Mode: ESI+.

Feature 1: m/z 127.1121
(69.0699, 100) (C5H9+ (C3H6O lost)),
(109.1009, 72) (C8H13+ (H2O lost)),
(67.0541, 69) (C5H7+ (C3H8O lost)),
(57.0700, 32) (C4H9+ (C4H6O lost)),
(81.0696, 24) (C6H9+ (C2H6O lost)),
(76.9976, 17),
(95.0079, 17),
(79.0136, 12),
(109.0235, 6),
(55.0541, 5) (C4H7+ (C4H8O lost))
Interpretation: Ion formula C8H15O+; adduct and structure open. tR 9.5 min.

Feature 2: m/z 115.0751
(69.0695, 100) (C5H9+ (CH2O2 lost)),
(73.0638, 23) (C4H9O+ (C2H2O lost)),
(68.9815, 19),
(115.0751, 15) (C6H11O2+ precursor),
(97.0642, 8) (C6H9O+ (H2O lost)),
(67.0544, 5) (C5H7+ (CH4O2 lost)),
(55.0545, 5) (C4H7+ (C2H4O2 lost)),
(58.9531, 5)
Interpretation: Ion C6H11O2+, likely [M+H]+ of C6H10O2; structure open. tR 6.1 min.
Candidates for C6H10O2 [M+H]+, with the chance of each: Caprolactone, O=C1CCCCCO1, p=38%; 5-Hexanolide, CC1CCCC(=O)O1, p=7%; Gamma-Caprolactone, CCC1CCC(=O)O1, p=5%; something else, p=50%

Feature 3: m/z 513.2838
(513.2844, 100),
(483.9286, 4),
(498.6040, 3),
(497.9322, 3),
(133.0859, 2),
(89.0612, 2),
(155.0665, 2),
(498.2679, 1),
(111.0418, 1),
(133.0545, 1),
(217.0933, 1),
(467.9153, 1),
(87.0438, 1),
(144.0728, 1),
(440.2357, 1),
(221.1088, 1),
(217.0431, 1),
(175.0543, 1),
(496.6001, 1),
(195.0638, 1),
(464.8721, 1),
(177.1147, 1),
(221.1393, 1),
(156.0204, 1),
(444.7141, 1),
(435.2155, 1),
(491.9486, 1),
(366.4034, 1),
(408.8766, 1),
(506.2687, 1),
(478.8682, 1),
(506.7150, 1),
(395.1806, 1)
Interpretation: Not annotated. tR 12.1 min.

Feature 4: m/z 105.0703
(105.0699, 100) (C8H9+ precursor),
(79.0540, 25) (C6H7+ (C2H2 lost)),
(77.0387, 16) (C6H5+ (C2H4 lost)),
(103.0532, 14),
(51.0232, 6) (C4H3+ (C4H6 lost)),
(65.0393, 5) (C5H5+ (C3H4 lost)),
(76.9264, 3),
(70.8929, 1)
Interpretation: Ion formula C8H9+; adduct and structure open. tR 13.4 min.

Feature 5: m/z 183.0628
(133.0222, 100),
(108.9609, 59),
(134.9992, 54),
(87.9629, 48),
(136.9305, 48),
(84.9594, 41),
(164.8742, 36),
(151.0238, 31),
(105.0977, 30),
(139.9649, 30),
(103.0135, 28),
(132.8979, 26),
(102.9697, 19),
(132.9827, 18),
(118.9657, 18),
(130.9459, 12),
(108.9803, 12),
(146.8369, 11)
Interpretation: Unknown. tR 7.9 min.

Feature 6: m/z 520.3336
(89.0597, 100) (C4H9O2+),
(133.0864, 62) (C6H13O3+),
(503.3057, 14) (C22H47O12+ (NH3 lost)),
(177.1085, 9),
(309.1944, 9),
(87.0423, 9),
(164.1057, 8),
(280.1388, 8),
(105.0558, 7),
(447.0692, 7),
(444.8386, 7),
(258.2002, 6),
(117.0888, 6),
(281.1409, 6),
(198.0874, 6),
(73.0655, 5) (C4H9O+),
(378.3334, 5),
(221.1395, 4) (C10H21O5+),
(69.0328, 4),
(452.7582, 4),
(134.0900, 4),
(335.9346, 4)
Interpretation: Level 3: C22H46O12 | [M+NH4]+ | undecaethylene glycol or isomer | OCCOCCOCCOCCOCCOCCOCCOCCOCCOCCOCCO. Class: Organooxygen compounds. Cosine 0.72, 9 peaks. tR 8.8 min.

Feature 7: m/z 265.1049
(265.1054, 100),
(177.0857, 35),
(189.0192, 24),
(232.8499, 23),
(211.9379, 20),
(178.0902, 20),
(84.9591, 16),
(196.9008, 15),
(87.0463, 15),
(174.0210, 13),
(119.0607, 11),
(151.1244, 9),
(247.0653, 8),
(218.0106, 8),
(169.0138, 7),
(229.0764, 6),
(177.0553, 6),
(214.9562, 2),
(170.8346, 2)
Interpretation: No confident match or formula. tR 6.4 min.

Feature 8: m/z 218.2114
(218.2118, 100) (C12H28NO2+ precursor),
(106.0860, 22) (C4H12NO2+),
(88.0756, 13) (C4H10NO+),
(200.2003, 4) (C12H26NO+ (H2O lost)),
(70.0641, 4) (C4H8N+),
(57.0703, 3) (C4H9+),
(71.0862, 3) (C5H11+),
(62.0602, 3) (C2H8NO+),
(182.9239, 3),
(173.0175, 2),
(174.1847, 1) (C10H24NO+ (C2H4O lost)),
(200.9633, 1)
Interpretation: Ion formula C12H28NO2+; adduct and structure open. Likely class: Organonitrogen compounds. tR 9.8 min.

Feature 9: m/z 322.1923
(160.1126, 100) (C11H14N+),
(136.0755, 59) (C8H10NO+),
(322.1948, 58) (C20H24N3O+ precursor),
(137.0837, 13),
(292.1433, 9) (C18H18N3O+ (C2H6 lost)),
(277.1890, 4),
(276.8391, 4)
Interpretation: Ion formula C20H24N3O+; adduct and structure open. tR 11.3 min.

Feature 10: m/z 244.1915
(208.1702, 100) (C13H22NO+ (2 H2O lost)),
(163.1482, 77) (C12H19+ (CH7NO3 lost)),
(226.1811, 72) (C13H24NO2+ (H2O lost)),
(81.0696, 71) (C6H9+),
(180.1743, 70) (C12H22N+ (CH2O2 + H2O lost)),
(95.0860, 40) (C7H11+),
(181.1605, 37) (C12H21O+ (CH5NO2 lost)),
(198.1851, 35) (C12H24NO+ (CH2O2 lost)),
(107.0849, 29) (C8H11+),
(109.1005, 27) (C8H13+),
(83.0857, 26) (C6H11+),
(57.0687, 25) (C4H9+),
(86.0590, 24),
(124.1116, 22) (C8H14N+),
(97.1013, 21) (C7H13+),
(191.1447, 20) (C13H19O+ (2 H2O + NH3 lost)),
(93.0710, 17) (C7H9+),
(71.0873, 15),
(55.0546, 14) (C4H7+),
(121.1007, 14) (C9H13+),
(67.0556, 13),
(139.1107, 12),
(138.1268, 12) (C9H16N+),
(128.1075, 11) (C7H14NO+),
(114.0903, 10) (C6H12NO+),
(71.0485, 8) (C4H7O+),
(156.1741, 8),
(55.0206, 8),
(149.1326, 7) (C11H17+ (C2H9NO3 lost)),
(209.1530, 7) (C13H21O2+ (H2O + NH3 lost)),
(125.0961, 7) (C8H13O+),
(190.1585, 6) (C13H20N+ (3 H2O lost)),
(131.0835, 6),
(69.0693, 6) (C5H9+),
(173.1316, 5) (C13H17+ (H9NO3 lost)),
(171.1149, 5)
Interpretation: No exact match. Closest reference: Brassylic acid, O=C(O)CCCCCCCCCCCC(=O)O ([M+H]+ 245.1747), shifted by -0.9840 (+HN -O). 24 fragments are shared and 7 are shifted. That gives C13H25NO3 ([M+H]+). The scaffold is a hypothesis. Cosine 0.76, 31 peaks. tR 13.2 min.

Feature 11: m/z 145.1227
(109.1013, 100) (C8H13+ (2 H2O lost)),
(67.0543, 62) (C5H7+ (C3H10O2 lost)),
(69.0697, 55) (C5H9+ (C3H8O2 lost)),
(57.0701, 34) (C4H9+ (C4H8O2 lost)),
(84.9592, 28),
(81.0692, 11) (C6H9+ (C2H8O2 lost)),
(55.0547, 9) (C4H7+ (C4H10O2 lost))
Interpretation: Ion C8H17O2+, likely [M+H]+ of C8H16O2; structure open. tR 9.5 min.

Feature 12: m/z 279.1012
(104.0540, 100) (C4H10NS+),
(133.0313, 86) (C5H9O2S+),
(150.0590, 82) (C5H12NO2S+),
(84.0442, 57) (C4H6NO+),
(56.0492, 40) (C3H6N+),
(102.0528, 17),
(162.9043, 15),
(170.0612, 14),
(122.0614, 13) (C7H8NO+),
(231.0972, 13),
(242.9026, 12),
(130.0495, 11) (C5H8NO3+),
(231.8844, 11),
(242.8703, 11),
(216.8953, 10),
(228.8886, 10),
(233.0669, 9),
(262.0706, 9),
(210.8517, 8),
(196.9007, 8),
(140.0337, 7),
(234.1536, 5),
(104.1085, 5),
(185.8864, 5),
(260.9713, 5),
(150.9286, 5),
(93.9631, 5),
(168.0663, 4) (C8H10NO3+),
(182.9941, 4)
Interpretation: [M+H]+ of C10H18N2O5S. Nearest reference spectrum gamma-Glutamylmethionine, CSCCC(NC(=O)CCC(N)C(=O)O)C(=O)O; the fit is partial, so an isomer is as likely. Class: Organic acids and derivatives > Carboxylic acids and derivatives. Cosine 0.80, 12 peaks. tR 4.1 min.

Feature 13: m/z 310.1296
(264.1234, 100) (C14H18NO4+ (CH2O2 lost)),
(132.0815, 78) (C9H10N+),
(310.1283, 72) (C15H20NO6+ precursor),
(120.0810, 69) (C8H10N+),
(166.0846, 62),
(292.1176, 53) (C15H18NO5+ (H2O lost)),
(246.1102, 38),
(196.9075, 32),
(156.0661, 26) (C7H10NO3+),
(85.0281, 25) (C4H5O2+),
(232.8742, 25),
(234.9169, 25),
(71.0477, 25),
(228.0970, 23),
(193.8610, 23),
(240.9263, 23),
(149.0204, 22),
(136.9268, 21),
(274.9229, 21),
(174.0114, 20),
(91.0549, 19) (C7H7+),
(238.8474, 18),
(259.8719, 15),
(204.1021, 14) (C12H14NO2+),
(96.0429, 13),
(253.3198, 13),
(216.1021, 13) (C13H14NO2+ (C2H6O4 lost)),
(81.0338, 12) (C5H5O+),
(125.0505, 11),
(232.9487, 11),
(178.0837, 11),
(129.0990, 10),
(245.8906, 9),
(213.8447, 9),
(115.0334, 9),
(212.0847, 8)
Interpretation: Ion formula C15H20NO6+; adduct and structure open. Likely class: Carboxylic acids and derivatives. tR 4.4 min.

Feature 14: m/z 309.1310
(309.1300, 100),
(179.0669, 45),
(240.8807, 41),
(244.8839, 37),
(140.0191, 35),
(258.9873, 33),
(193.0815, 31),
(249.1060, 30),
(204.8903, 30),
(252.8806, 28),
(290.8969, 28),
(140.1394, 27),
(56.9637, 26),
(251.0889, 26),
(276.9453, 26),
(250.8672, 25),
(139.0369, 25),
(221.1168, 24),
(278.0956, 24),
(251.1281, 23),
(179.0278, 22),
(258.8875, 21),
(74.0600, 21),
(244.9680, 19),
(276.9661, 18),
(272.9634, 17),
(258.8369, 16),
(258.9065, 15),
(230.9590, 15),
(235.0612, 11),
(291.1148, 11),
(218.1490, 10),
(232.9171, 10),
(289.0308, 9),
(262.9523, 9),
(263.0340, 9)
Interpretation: Unassigned. tR 8.6 min.

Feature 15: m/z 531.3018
(89.0609, 100) (C4H9O2+),
(73.0279, 60) (C3H5O2+),
(133.0869, 57) (C6H13O3+),
(177.1125, 24) (C8H17O4+),
(285.1286, 10) (C21H17O+),
(288.1201, 10),
(521.8580, 8),
(368.2403, 8),
(153.0527, 6),
(205.1024, 6) (C16H13+),
(159.1154, 6),
(434.8724, 6),
(117.0553, 5) (C5H9O3+),
(459.8473, 5),
(151.0712, 5),
(513.9194, 5),
(431.2685, 4)
Interpretation: Ion C23H47O13+, likely [M+H]+ of C23H46O13; structure open. tR 9.4 min.
Candidates for C23H46O13 [M+H]+, with the chance of each: COC(=O)COCCOCCOCCOCCOCCOCCOCCOCCOCCOCCO, p=30%; O=C(O)CCOCCOCCOCCOCCOCCOCCOCCOCCOCCOCCO, p=27%; something else, p=43%

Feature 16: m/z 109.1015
(67.0548, 100) (C5H7+ (C3H6 lost)),
(109.1017, 73) (C8H13+ precursor),
(55.0547, 31) (C4H7+ (C4H6 lost)),
(81.0689, 29) (C6H9+ (C2H4 lost)),
(76.9981, 22),
(79.0545, 8) (C6H7+ (C2H6 lost)),
(65.0355, 6),
(76.9268, 6),
(69.0695, 6) (C5H9+ (C3H4 lost)),
(68.0573, 5),
(79.0138, 4)
Interpretation: Ion formula C8H13+; adduct and structure open. tR 9.4 min.

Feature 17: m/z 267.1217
(121.0646, 100) (C8H9O+),
(69.0343, 68) (C4H5O+),
(93.0695, 60) (C7H9+),
(61.0270, 37),
(129.0526, 35),
(105.0710, 25) (C8H9+),
(57.0338, 21) (C3H5O+),
(59.0500, 21) (C3H7O+),
(73.0252, 21),
(88.9776, 20),
(172.8949, 19),
(69.0683, 19),
(83.0497, 15) (C5H7O+),
(85.0278, 15) (C4H5O2+),
(171.0639, 14),
(235.2043, 12),
(111.0436, 11) (C6H7O2+),
(81.0651, 6),
(230.9536, 5),
(111.0548, 5)
Interpretation: Ion formula C14H19O5+; adduct and structure open. tR 13.4 min.
Candidates for C14H20O6 [M+H-H2O]+, with the chance of each: Cc1ccc(C2OC(CO)C(O)C(C(O)CO)O2)cc1, p=6%; Cc1ccc(C2OCC(O)C(C(O)C(O)CO)O2)cc1, p=6%; something else, p=88%

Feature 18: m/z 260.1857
(85.0283, 100) (C4H5O2+),
(60.0815, 19) (C3H10N+),
(260.1841, 18) (C13H26NO4+ precursor),
(105.0711, 14) (C8H9+),
(71.0462, 11),
(111.0781, 11),
(99.0808, 11) (C6H11O+),
(201.1075, 9),
(210.9281, 8),
(223.9681, 7),
(242.8776, 5),
(182.9171, 5),
(225.1078, 5),
(149.1920, 5),
(236.8634, 5),
(228.1427, 4)
Interpretation: Ion formula C13H26NO4+; adduct and structure open. Likely class: Fatty Acyls. tR 7.9 min.

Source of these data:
Organism or sample type: Mus musculus
Mass spectrometer: 6545 Q-TOF LC/MS
Preparation in this study: BALF extracted with chloroform-methanol-water (1:3:1); LC-MS/MS on Agilent 6545 Q-TOF, Poroshell 120 SB-C18 column (2.1 x 100 mm, 2.7 um), positive electrospray.
Latitude and longitude as deposited: 40.00 N, 83.02 W
Extract: chloroform-methanol-water (1:3:1)
Treatment: IL-10 engineered extracellular vesicles
Health: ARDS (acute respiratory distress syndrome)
Material: bronchoalveolar lavage fluid
Title: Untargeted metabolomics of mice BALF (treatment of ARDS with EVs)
